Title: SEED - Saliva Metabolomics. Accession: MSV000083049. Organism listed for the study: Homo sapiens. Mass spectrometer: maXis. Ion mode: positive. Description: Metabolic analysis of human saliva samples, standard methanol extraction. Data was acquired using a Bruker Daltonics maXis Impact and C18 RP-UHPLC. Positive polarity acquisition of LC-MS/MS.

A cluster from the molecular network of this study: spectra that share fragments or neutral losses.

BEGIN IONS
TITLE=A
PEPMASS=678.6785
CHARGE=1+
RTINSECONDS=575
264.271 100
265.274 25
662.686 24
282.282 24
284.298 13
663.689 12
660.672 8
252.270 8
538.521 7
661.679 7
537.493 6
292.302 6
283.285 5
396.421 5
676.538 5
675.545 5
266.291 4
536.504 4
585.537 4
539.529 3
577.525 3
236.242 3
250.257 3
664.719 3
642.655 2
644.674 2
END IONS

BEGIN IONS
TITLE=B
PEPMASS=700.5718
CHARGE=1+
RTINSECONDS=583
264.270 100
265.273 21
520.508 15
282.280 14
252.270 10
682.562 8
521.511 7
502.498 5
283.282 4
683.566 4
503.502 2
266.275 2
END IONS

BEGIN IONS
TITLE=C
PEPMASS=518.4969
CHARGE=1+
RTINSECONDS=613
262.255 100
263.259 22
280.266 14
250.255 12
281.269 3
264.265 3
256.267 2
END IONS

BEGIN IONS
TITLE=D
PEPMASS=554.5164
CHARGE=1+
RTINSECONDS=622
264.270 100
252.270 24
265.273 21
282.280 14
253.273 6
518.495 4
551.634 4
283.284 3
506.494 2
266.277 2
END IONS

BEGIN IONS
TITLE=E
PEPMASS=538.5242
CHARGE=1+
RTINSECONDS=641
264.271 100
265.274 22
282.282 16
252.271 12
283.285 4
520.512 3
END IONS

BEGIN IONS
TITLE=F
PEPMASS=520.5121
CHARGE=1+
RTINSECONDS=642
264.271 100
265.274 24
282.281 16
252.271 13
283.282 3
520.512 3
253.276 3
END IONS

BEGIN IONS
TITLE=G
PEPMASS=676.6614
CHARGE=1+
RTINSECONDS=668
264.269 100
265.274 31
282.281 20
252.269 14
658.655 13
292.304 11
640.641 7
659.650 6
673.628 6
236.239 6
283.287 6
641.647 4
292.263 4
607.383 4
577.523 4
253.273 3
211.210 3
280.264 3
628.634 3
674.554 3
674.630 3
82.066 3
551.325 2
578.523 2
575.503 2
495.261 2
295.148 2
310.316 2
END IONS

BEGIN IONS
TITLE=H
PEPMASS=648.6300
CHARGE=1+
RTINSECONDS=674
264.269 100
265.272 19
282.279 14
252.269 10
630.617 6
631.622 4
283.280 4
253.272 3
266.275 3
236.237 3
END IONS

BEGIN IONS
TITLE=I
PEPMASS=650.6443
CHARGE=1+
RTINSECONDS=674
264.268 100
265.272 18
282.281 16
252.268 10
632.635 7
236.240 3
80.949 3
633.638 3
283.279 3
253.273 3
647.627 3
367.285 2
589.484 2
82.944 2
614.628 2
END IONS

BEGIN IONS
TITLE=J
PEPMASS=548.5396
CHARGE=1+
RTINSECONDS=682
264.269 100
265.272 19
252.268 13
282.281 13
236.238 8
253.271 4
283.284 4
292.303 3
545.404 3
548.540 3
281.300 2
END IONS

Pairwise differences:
E vs F: delta m/z 18.012, +H2O
D vs E: delta m/z 15.992, +O
B vs E: delta m/z 162.048, +C6H10O5
G vs E: delta m/z 138.137, +C10H18
A vs E: delta m/z 140.154, +C10H20
F vs C: delta m/z 2.015, +H2
H vs F: delta m/z 128.118, +C8H16O
J vs F: delta m/z 28.027, +C2H4
I vs F: delta m/z 130.132, +C8H18O

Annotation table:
E: [M+H]+ of Cer 18:1;O2/16:0, C34H67NO3; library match, given at the level the spectrum supports. Double-bond positions are not determined. Class: ceramide.
F: Level 3: Cer 18:1;O2/16:0 | C34H67NO3 | [M+H-H2O]+.
D: C34H68NO4+; most likely C34H67NO4 as [M+H]+. No structure assigned. Class: Sphingolipids.
B: Lipid: HexCer 18:1;O2/16:0 (C40H77NO8, [M+H]+). Double-bond positions are not determined.
G: [M+H]+ of Cer 18:1;O2/26:1, C44H85NO3 (rule-based lipid annotation). Double-bond positions are not determined.
A: Cer 18:1;O2/26:0, C44H87NO3, [M+H]+; ceramide by its class-specific fragments. Double-bond positions are not determined.
C: Assigned ions: 280.266 C18H34NO+, 262.255 C18H32N+, 250.255 C17H32N+. C34H64NO2+; most likely C34H65NO3 as [M+H-H2O]+. No structure assigned. Class: Sphingolipids. (p = 0.98)
H: [M+H]+ of Cer 18:1;O2/24:1, C42H81NO3 (rule-based lipid annotation).
J: ceramide; Cer 18:1;O2/18:0; C36H71NO3; [M+H-H2O]+.
I: [M+H]+ of Cer 18:1;O2/24:0, C42H83NO3 (rule-based lipid annotation). Double-bond positions are not determined.
